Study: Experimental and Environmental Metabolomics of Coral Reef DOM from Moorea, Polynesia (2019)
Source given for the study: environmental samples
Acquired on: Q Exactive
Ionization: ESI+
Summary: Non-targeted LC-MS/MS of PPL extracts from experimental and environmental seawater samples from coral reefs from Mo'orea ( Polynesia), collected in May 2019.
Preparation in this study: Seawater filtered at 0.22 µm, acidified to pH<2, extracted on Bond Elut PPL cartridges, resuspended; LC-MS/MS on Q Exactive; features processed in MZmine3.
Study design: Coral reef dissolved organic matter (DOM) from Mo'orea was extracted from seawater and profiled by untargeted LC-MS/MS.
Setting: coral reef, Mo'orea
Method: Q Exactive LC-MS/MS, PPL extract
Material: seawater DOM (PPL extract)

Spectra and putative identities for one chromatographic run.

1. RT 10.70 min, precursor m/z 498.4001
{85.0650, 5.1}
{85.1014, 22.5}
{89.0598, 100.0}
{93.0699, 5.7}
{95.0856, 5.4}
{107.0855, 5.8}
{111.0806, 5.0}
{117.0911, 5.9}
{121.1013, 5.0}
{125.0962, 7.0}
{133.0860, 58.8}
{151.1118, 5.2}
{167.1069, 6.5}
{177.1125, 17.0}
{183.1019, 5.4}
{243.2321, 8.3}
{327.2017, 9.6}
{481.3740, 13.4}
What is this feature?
Ion C25H56NO8+, likely [M+NH4]+ of C25H52O8; structure open. Likely class: Organooxygen compounds. Confidence 0.96.
Assigned peaks: 85.0650 C5H9O+; 85.1014 C6H13+; 89.0598 C4H9O2+; 93.0699 C7H9+; 95.0856 C7H11+; 107.0855 C8H11+; 111.0806 C7H11O+; 117.0911 C6H13O2+; 151.1118 C10H15O+; 177.1125 C8H17O4+; 183.1019 C10H15O3+; 243.2321 C15H31O2+; 327.2017 C14H31O8+; 481.3740 C25H53O8+ (loss of NH3)
Possible structures for C25H52O8 [M+NH4]+ (probability): CCCCCCCCCCCOCCOCCOCCOCCOCCOCCOCCO: 0.37; something else: 0.63

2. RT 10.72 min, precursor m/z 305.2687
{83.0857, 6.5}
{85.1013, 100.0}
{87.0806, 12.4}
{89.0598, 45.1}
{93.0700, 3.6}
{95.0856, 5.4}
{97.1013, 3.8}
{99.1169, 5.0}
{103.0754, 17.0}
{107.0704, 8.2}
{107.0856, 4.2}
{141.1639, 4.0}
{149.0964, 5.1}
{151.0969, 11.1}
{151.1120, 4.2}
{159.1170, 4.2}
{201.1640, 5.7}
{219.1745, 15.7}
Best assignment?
Ion C17H37O4+, likely [M+H]+ of C17H36O4; structure open. Likely class: Organooxygen compounds. Confidence 0.94.
Assigned peaks: 83.0857 C6H11+; 85.1013 C6H13+; 87.0806 C5H11O+; 95.0856 C7H11+; 99.1169 C7H15+; 103.0754 C5H11O2+; 107.0704 C4H11O3+; 107.0856 C8H11+; 141.1639 C10H21+; 151.0969 C6H15O4+; 151.1120 C10H15O+

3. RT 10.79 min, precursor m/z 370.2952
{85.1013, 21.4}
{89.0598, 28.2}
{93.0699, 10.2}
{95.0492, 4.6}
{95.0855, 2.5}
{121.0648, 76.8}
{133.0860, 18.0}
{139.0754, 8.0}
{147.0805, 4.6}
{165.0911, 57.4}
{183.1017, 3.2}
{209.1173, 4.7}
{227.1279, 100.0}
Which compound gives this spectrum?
Ion C21H40NO4+, likely [M+NH4]+ of C21H36O4; structure open. Likely class: Phenol ethers. Confidence 0.99.
Assigned peaks: 85.1013 C6H13+; 93.0699 C7H9+; 95.0492 C6H7O+; 139.0754 C8H11O2+; 147.0805 C10H11O+; 227.1279 C12H19O4+
Possible structures for C21H36O4 [M+NH4]+ (probability): CCCCCCC(C)(C)c1ccc(OCCOCCOCCO)cc1: 0.29; something else: 0.71

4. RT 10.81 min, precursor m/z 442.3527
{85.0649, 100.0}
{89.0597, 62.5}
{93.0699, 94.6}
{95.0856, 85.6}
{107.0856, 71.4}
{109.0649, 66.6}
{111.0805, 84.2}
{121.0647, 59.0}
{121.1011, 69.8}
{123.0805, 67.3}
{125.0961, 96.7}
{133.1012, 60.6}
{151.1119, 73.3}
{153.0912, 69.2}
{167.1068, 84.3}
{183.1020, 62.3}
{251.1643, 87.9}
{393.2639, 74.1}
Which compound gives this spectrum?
Ion C25H48NO5+, likely [M+NH4]+ of C25H44O5; structure open. Confidence 0.91.
Assigned peaks: 85.0649 C5H9O+; 93.0699 C7H9+; 95.0856 C7H11+; 107.0856 C8H11+; 109.0649 C7H9O+; 111.0805 C7H11O+; 151.1119 C10H15O+; 183.1020 C10H15O3+

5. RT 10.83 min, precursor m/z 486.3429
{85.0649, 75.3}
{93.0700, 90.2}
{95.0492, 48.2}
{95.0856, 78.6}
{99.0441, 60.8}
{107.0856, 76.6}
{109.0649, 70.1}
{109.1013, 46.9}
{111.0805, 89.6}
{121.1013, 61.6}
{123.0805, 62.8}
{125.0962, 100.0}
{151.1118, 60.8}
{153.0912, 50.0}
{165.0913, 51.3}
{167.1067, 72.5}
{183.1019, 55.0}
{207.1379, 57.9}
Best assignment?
Ion C26H48NO7+, likely [M+NH4]+ of C26H44O7; structure open. Confidence 0.92.
Assigned peaks: 85.0649 C5H9O+; 93.0700 C7H9+; 95.0492 C6H7O+; 95.0856 C7H11+; 99.0441 C5H7O2+; 107.0856 C8H11+; 109.0649 C7H9O+; 109.1013 C8H13+; 111.0805 C7H11O+; 151.1118 C10H15O+; 183.1019 C10H15O3+; 207.1379 C13H19O2+

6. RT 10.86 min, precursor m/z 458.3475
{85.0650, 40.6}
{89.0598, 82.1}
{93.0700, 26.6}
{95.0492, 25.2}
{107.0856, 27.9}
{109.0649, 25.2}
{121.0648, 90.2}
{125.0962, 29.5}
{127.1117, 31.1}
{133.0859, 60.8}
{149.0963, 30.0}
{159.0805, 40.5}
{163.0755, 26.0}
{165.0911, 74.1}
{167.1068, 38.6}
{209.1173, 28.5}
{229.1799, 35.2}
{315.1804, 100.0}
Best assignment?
Tentative composition C25H48NO6+. Confidence 0.83.
Assigned peaks: 85.0650 C5H9O+; 93.0700 C7H9+; 95.0492 C6H7O+; 107.0856 C8H11+; 109.0649 C7H9O+; 127.1117 C8H15O+; 159.0805 C11H11O+; 163.0755 C10H11O2+; 209.1173 C12H17O3+; 229.1799 C13H25O3+; 315.1804 C16H27O6+

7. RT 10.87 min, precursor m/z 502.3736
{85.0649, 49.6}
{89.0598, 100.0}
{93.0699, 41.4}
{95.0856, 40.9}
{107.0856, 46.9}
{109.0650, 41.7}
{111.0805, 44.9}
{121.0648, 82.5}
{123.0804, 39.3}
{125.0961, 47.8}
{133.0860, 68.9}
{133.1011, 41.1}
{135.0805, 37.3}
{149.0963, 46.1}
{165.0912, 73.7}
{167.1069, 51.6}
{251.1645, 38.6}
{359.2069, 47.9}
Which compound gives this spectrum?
The ion is C27H52NO7+. Confidence 1.00.
Assigned peaks: 85.0649 C5H9O+; 93.0699 C7H9+; 95.0856 C7H11+; 107.0856 C8H11+; 109.0650 C7H9O+; 111.0805 C7H11O+; 251.1645 C15H23O3+; 359.2069 C18H31O7+

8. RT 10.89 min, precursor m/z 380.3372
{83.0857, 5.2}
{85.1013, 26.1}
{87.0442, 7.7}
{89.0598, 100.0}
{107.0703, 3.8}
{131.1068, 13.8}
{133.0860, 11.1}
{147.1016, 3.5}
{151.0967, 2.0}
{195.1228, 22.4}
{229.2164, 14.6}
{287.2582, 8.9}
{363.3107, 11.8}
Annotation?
[M+NH4]+ of C20H42O5: 3,6,9,12-Tetraoxatetracosan-1-ol, CCCCCCCCCCCCOCCOCCOCCOCCO, or an isomer much like it. Likely class: Organooxygen compounds. Confidence 0.92.
Assigned peaks: 83.0857 C6H11+; 85.1013 C6H13+; 87.0442 C4H7O2+; 131.1068 C7H15O2+; 195.1228 C8H19O5+; 287.2582 C17H35O3+ (loss of C3H11NO2); 363.3107 C20H43O5+ (loss of NH3)
Possible structures for C20H42O5 [M+NH4]+ (probability): 3,6,9,12-Tetraoxatetracosan-1-ol, CCCCCCCCCCCCOCCOCCOCCOCCO: 0.33; CCCCCCCCCCOCCOCCOCC(C)OCC(C)O (in silico): 0.07; something else: 0.60

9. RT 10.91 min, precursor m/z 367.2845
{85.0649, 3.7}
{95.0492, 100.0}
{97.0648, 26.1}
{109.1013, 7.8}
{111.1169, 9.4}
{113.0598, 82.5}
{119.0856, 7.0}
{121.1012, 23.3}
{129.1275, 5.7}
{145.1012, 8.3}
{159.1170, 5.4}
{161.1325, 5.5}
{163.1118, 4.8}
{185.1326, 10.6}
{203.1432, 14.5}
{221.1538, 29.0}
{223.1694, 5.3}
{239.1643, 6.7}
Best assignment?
The ion is C22H39O4+. Confidence 0.95.
Assigned peaks: 95.0492 C6H7O+; 97.0648 C6H9O+; 109.1013 C8H13+; 111.1169 C8H15+; 113.0598 C6H9O2+; 119.0856 C9H11+; 129.1275 C8H17O+; 145.1012 C11H13+; 159.1170 C12H15+; 161.1325 C12H17+; 163.1118 C11H15O+; 185.1326 C14H17+; 221.1538 C14H21O2+; 223.1694 C14H23O2+; 239.1643 C14H23O3+

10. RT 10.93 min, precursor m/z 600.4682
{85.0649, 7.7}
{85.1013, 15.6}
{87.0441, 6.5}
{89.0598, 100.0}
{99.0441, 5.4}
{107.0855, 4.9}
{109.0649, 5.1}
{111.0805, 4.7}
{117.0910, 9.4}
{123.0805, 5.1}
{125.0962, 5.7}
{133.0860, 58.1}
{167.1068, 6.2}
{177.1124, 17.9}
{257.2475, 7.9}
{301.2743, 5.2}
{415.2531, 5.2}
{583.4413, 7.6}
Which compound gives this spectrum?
C30H62O10, [M+NH4]+: Polidocanol or an isomer (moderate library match). CCCCCCCCCCCCOCCOCCOCCOCCOCCOCCOCCOCCOCCO Chain, branch and double-bond positions are not determined. Class: Organic oxygen compounds / Organooxygen compounds.
Assigned peaks: 85.1013 C6H13+; 87.0441 C4H7O2+; 89.0598 C4H9O2+; 117.0910 C6H13O2+; 177.1124 C8H17O4+; 257.2475 C16H33O2+; 301.2743 C18H37O3+; 415.2531 C18H39O10+; 583.4413 C30H63O10+ (loss of NH3)

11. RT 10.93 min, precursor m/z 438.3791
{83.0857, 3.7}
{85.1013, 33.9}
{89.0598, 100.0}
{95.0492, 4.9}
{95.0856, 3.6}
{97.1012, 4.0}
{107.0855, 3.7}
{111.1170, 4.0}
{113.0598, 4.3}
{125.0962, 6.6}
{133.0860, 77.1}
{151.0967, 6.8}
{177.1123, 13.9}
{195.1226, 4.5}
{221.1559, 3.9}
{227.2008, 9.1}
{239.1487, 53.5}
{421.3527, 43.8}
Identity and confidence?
Ion C23H52NO6+, likely [M+NH4]+ of C23H48O6; structure open. Likely class: Organooxygen compounds. Confidence 0.96.
Assigned peaks: 85.1013 C6H13+; 95.0492 C6H7O+; 97.1012 C7H13+; 113.0598 C6H9O2+; 151.0967 C6H15O4+; 195.1226 C8H19O5+; 227.2008 C14H27O2+; 239.1487 C10H23O6+; 421.3527 C23H49O6+ (loss of NH3)
Possible structures for C23H48O6 [M+NH4]+ (probability): 2-[2-[2-[2-(2-tridecoxyethoxy)ethoxy]ethoxy]ethoxy]ethanol, CCCCCCCCCCCCCOCCOCCOCCOCCOCCO: 0.30; something else: 0.70

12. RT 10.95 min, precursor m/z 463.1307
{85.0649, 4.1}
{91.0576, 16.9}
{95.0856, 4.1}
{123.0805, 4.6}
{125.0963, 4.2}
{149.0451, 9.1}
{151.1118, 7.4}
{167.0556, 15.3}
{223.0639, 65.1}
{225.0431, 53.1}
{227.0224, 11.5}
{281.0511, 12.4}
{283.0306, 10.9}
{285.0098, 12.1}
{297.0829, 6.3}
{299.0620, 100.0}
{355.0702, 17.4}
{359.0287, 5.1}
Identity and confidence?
C23H25F3N2O5S, [M+H-2H2O]+, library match (level 2). SMILES CC1CN(c2ccc(OC(F)(F)F)cc2)CC(C)N1S(=O)(=O)c1cccc2c1CC(C(=O)O)C2.
Assigned peaks: 91.0576 C4H11S+; 299.0620 C16H9F2N2O2+; 355.0702 C19H10F3N2O2+

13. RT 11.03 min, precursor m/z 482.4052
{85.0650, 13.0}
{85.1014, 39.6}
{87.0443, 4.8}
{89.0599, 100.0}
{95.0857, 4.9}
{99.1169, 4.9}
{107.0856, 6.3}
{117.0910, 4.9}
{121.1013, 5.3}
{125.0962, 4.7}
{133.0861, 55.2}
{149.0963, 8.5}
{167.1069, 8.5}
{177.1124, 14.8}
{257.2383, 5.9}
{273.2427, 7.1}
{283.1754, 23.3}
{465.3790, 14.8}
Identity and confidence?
Ion C25H56NO7+, likely [M+NH4]+ of C25H52O7; structure open. Likely class: Organooxygen compounds. Confidence 0.94.
Assigned peaks: 85.0650 C5H9O+; 85.1014 C6H13+; 87.0443 C4H7O2+; 95.0857 C7H11+; 99.1169 C7H15+; 107.0856 C8H11+; 117.0910 C6H13O2+; 283.1754 C12H27O7+; 465.3790 C25H53O7+ (loss of NH3)
Possible structures for C25H52O7 [M+NH4]+ (probability): CCCCCCCCCCCCCOCCOCCOCCOCCOCCOCCO: 0.30; CC(C)CCCCCCCCCCOCCOCCOCCOCCOCCOCCO: 0.09; something else: 0.61

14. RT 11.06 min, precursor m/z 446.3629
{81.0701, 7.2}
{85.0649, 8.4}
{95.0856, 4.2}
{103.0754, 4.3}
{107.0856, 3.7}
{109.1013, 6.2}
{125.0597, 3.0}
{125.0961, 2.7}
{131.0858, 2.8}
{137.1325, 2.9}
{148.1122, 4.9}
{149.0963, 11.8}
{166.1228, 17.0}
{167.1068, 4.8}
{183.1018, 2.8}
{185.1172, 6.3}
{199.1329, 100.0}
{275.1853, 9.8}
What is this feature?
Ion C28H48NO3+, likely [M+H]+ of C28H47NO3; structure open. Confidence 0.78.
Assigned peaks: 81.0701 C6H9+; 85.0649 C5H9O+; 95.0856 C7H11+; 103.0754 C5H11O2+; 109.1013 C8H13+; 148.1122 C10H14N+; 166.1228 C10H16NO+; 185.1172 C10H17O3+; 199.1329 C11H19O3+

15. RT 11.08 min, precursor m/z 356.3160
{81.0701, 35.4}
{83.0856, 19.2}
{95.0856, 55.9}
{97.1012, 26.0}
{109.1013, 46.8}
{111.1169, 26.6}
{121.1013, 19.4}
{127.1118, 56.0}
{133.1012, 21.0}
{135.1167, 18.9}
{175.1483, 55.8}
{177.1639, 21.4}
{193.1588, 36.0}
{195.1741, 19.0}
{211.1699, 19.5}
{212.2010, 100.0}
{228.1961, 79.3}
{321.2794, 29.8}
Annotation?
The ion is C21H42NO3+. Confidence 0.94.
Assigned peaks: 81.0701 C6H9+; 83.0856 C6H11+; 95.0856 C7H11+; 97.1012 C7H13+; 109.1013 C8H13+; 111.1169 C8H15+; 127.1118 C8H15O+; 135.1167 C10H15+; 175.1483 C13H19+; 177.1639 C13H21+; 193.1588 C13H21O+; 195.1741 C13H23O+; 211.1699 C13H23O2+; 212.2010 C13H26NO+; 228.1961 C13H26NO2+; 321.2794 C21H37O2+ (loss of H2O + NH3)

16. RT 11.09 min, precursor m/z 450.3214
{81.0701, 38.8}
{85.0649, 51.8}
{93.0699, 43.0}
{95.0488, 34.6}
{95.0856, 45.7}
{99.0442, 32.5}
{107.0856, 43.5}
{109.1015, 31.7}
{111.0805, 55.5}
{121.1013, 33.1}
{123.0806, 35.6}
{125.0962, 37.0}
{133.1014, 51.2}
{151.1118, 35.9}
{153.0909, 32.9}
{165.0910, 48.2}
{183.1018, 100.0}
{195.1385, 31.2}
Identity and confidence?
The ion is C26H44NO5+. Confidence 1.00.
Assigned peaks: 81.0701 C6H9+; 85.0649 C5H9O+; 93.0699 C7H9+; 95.0488 C6H7O+; 95.0856 C7H11+; 99.0442 C5H7O2+; 107.0856 C8H11+; 109.1015 C8H13+; 111.0805 C7H11O+; 151.1118 C10H15O+; 183.1018 C10H15O3+; 195.1385 C12H19O2+

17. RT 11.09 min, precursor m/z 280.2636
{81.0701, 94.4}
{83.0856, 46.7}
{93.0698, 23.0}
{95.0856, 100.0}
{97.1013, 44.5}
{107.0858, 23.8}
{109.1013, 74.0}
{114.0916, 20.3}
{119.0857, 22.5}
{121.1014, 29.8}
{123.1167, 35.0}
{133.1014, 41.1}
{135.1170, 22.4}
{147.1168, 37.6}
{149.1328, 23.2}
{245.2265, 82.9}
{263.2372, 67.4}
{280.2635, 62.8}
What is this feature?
The ion is C18H34NO+. Likely class: Fatty Acyls. Confidence 0.99.
Assigned peaks: 81.0701 C6H9+; 83.0856 C6H11+; 93.0698 C7H9+; 95.0856 C7H11+; 97.1013 C7H13+; 107.0858 C8H11+; 109.1013 C8H13+; 114.0916 C6H12NO+; 119.0857 C9H11+; 123.1167 C9H15+; 135.1170 C10H15+; 147.1168 C11H15+; 149.1328 C11H17+; 245.2265 C18H29+ (loss of H2O + NH3); 263.2372 C18H31O+ (loss of NH3); 280.2635 C18H34NO+ precursor

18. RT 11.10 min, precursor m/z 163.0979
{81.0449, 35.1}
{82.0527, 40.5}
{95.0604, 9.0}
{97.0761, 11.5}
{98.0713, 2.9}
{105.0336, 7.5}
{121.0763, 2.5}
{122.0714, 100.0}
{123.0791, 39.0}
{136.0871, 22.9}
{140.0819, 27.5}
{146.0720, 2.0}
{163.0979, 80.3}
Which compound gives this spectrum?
The ion is C8H11N4+. Confidence 1.00.
Assigned peaks: 81.0449 C4H5N2+ (loss of C4H6N2); 95.0604 C5H7N2+ (loss of C3H4N2); 97.0761 C5H9N2+ (loss of C3H2N2); 122.0714 C6H8N3+ (loss of C2H3N); 136.0871 C7H10N3+ (loss of HCN); 163.0979 C8H11N4+ precursor

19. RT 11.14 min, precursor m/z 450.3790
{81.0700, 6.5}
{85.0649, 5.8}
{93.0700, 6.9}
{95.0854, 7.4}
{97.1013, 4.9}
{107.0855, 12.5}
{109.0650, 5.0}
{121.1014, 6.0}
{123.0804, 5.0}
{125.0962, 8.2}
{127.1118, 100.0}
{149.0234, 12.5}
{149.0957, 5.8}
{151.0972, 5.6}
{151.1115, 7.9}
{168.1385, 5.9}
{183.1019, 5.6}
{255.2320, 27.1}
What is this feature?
The ion is C24H52NO6+. Another ion of the same compound would help confirm this. Confidence 0.96.
Assigned peaks: 81.0700 C6H9+; 85.0649 C5H9O+; 93.0700 C7H9+; 95.0854 C7H11+; 97.1013 C7H13+; 107.0855 C8H11+; 109.0650 C7H9O+; 127.1118 C8H15O+; 151.0972 C6H15O4+; 151.1115 C10H15O+; 168.1385 C10H18NO+; 183.1019 C10H15O3+

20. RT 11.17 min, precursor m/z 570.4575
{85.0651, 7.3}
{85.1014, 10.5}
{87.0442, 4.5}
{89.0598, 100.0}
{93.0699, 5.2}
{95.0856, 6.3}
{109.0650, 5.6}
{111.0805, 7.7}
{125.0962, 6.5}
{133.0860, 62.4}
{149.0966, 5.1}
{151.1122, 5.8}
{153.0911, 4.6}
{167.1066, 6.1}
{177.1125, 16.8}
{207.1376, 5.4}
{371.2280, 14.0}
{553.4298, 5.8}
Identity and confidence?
Ion C29H64NO9+, likely [M+NH4]+ of C29H60O9; structure open. Likely class: Organooxygen compounds. Confidence 0.93.
Assigned peaks: 85.0651 C5H9O+; 85.1014 C6H13+; 87.0442 C4H7O2+; 89.0598 C4H9O2+; 93.0699 C7H9+; 95.0856 C7H11+; 109.0650 C7H9O+; 111.0805 C7H11O+; 151.1122 C10H15O+; 177.1125 C8H17O4+; 207.1376 C13H19O2+; 371.2280 C16H35O9+; 553.4298 C29H61O9+ (loss of NH3)
Possible structures for C29H60O9 [M+NH4]+ (probability): CCCCCCCCCCCCCOCCOCCOCCOCCOCCOCCOCCOCCO: 0.30; CC(C)CCCCCCCCCCOCCOCCOCCOCCOCCOCCOCCOCCO: 0.07; something else: 0.63

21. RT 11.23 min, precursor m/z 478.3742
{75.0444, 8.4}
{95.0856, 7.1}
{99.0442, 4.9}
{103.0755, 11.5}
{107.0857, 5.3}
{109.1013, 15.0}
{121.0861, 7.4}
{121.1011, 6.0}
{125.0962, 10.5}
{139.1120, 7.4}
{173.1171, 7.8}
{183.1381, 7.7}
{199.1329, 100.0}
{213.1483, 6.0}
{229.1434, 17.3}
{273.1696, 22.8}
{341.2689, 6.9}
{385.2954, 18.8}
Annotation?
Ion C25H52NO7+, likely [M+NH4]+ of C25H48O7; structure open. Confidence 0.91.
Assigned peaks: 75.0444 C3H7O2+; 95.0856 C7H11+; 99.0442 C5H7O2+; 103.0755 C5H11O2+; 107.0857 C8H11+; 109.1013 C8H13+; 139.1120 C9H15O+; 173.1171 C9H17O3+; 183.1381 C11H19O2+; 199.1329 C11H19O3+; 213.1483 C12H21O3+; 229.1434 C12H21O4+; 385.2954 C22H41O5+ (loss of C3H11NO2)

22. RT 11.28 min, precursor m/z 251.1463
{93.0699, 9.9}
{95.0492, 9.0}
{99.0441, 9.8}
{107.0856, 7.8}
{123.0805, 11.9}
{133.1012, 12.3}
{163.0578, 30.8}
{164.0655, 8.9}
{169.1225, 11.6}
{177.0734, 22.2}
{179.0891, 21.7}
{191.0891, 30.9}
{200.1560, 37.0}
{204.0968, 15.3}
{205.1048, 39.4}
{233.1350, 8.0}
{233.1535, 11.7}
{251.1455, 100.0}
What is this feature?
Tentative composition C15H23OS+. Confidence 0.76.
Assigned peaks: 93.0699 C7H9+; 95.0492 C6H7O+; 107.0856 C8H11+; 163.0578 C10H11S+ (loss of C5H12O); 164.0655 C10H12S+•; 177.0734 C11H13S+ (loss of C4H10O); 179.0891 C11H15S+ (loss of C4H8O); 191.0891 C12H15S+ (loss of C3H8O); 200.1560 C15H20+•; 204.0968 C13H16S+•; 205.1048 C13H17S+ (loss of C2H6O); 251.1455 C15H23OS+ precursor

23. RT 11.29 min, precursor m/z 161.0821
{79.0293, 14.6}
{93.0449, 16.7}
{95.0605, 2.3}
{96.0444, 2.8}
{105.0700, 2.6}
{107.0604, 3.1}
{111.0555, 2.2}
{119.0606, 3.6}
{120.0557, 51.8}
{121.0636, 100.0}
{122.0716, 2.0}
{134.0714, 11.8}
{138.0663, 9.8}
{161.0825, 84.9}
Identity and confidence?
The ion is C8H9N4+. Confidence 1.00.
Assigned peaks: 79.0293 C4H3N2+ (loss of C4H6N2); 93.0449 C5H5N2+ (loss of C3H4N2); 120.0557 C6H6N3+ (loss of C2H3N); 134.0714 C7H8N3+ (loss of HCN); 161.0825 C8H9N4+ precursor

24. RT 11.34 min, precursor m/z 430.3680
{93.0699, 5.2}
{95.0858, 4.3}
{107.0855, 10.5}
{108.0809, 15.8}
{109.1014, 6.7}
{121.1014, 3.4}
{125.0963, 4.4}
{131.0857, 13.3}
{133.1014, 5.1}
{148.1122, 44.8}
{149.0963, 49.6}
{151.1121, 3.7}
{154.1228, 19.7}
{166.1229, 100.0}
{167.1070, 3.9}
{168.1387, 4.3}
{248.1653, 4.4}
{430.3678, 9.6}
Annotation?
The ion is C28H48NO2+. Confidence 0.98.
Assigned peaks: 93.0699 C7H9+; 95.0858 C7H11+; 107.0855 C8H11+; 108.0809 C7H10N+; 109.1014 C8H13+; 131.0857 C10H11+; 148.1122 C10H14N+; 154.1228 C9H16NO+; 166.1229 C10H16NO+; 168.1387 C10H18NO+; 248.1653 C15H22NO2+; 430.3678 C28H48NO2+ precursor

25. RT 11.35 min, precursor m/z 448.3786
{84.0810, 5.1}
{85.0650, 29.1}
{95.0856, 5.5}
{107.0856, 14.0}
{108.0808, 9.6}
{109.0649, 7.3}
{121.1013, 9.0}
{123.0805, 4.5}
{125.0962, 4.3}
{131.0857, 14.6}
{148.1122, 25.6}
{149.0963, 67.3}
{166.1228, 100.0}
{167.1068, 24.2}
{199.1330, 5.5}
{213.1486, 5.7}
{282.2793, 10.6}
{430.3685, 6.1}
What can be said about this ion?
The ion is C28H50NO3+. Confidence 0.99.
Assigned peaks: 84.0810 C5H10N+; 85.0650 C5H9O+; 95.0856 C7H11+; 107.0856 C8H11+; 108.0808 C7H10N+; 109.0649 C7H9O+; 131.0857 C10H11+; 148.1122 C10H14N+; 166.1228 C10H16NO+; 199.1330 C11H19O3+; 213.1486 C12H21O3+; 282.2793 C18H36NO+; 430.3685 C28H48NO2+ (loss of H2O)

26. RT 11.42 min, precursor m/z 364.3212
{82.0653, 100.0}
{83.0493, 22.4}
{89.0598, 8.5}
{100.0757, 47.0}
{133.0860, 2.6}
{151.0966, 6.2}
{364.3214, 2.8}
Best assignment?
The ion is C23H42NO2+. Confidence 0.99.
Assigned peaks: 82.0653 C5H8N+; 83.0493 C5H7O+; 100.0757 C5H10NO+; 364.3214 C23H42NO2+ precursor

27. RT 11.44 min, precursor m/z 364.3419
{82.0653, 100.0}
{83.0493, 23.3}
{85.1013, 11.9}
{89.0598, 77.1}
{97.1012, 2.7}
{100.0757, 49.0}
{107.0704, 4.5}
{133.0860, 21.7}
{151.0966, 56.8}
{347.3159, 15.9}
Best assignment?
The ion is C20H46NO4+. Likely class: Organooxygen compounds. Confidence 0.98.
Assigned peaks: 83.0493 C5H7O+; 85.1013 C6H13+; 107.0704 C4H11O3+; 151.0966 C6H15O4+; 347.3159 C20H43O4+ (loss of NH3)

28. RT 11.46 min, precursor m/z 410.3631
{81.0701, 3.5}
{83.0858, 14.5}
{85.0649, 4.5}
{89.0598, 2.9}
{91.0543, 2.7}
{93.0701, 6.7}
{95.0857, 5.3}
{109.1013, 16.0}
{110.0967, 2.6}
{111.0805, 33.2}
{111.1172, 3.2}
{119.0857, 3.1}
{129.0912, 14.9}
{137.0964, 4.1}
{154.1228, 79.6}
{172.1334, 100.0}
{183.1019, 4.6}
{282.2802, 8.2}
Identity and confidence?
Ion C25H48NO3+, likely [M+H]+ of C25H47NO3; structure open. Confidence 0.90.
Assigned peaks: 83.0858 C6H11+; 85.0649 C5H9O+; 93.0701 C7H9+; 95.0857 C7H11+; 109.1013 C8H13+; 111.0805 C7H11O+; 129.0912 C7H13O2+; 154.1228 C9H16NO+; 172.1334 C9H18NO2+; 183.1019 C10H15O3+; 282.2802 C18H36NO+
Possible structures for C25H47NO3 [M+H]+ (probability): CCCCCCCCCCCCCCCC(=O)NCC1(CC(=O)O)CCCCC1 (in silico): 0.15; 2-(hexadecanoylamino)-6-methyl-5-methylideneheptanoic acid, C=C(CCC(NC(=O)CCCCCCCCCCCCCCC)C(=O)O)C(C)C: 0.05; something else: 0.80

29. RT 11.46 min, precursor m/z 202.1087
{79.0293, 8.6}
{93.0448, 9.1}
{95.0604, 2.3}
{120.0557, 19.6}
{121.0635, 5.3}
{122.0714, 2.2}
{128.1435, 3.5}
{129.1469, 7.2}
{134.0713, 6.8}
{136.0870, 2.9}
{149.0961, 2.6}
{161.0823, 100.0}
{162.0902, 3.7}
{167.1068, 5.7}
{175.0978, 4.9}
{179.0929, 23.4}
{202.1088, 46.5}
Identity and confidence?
The ion is C10H12N5+. Confidence 1.00.
Assigned peaks: 79.0293 C4H3N2+; 93.0448 C5H5N2+; 120.0557 C6H6N3+ (loss of C4H6N2); 134.0713 C7H8N3+ (loss of C3H4N2); 161.0823 C8H9N4+ (loss of C2H3N); 175.0978 C9H11N4+ (loss of HCN); 202.1088 C10H12N5+ precursor
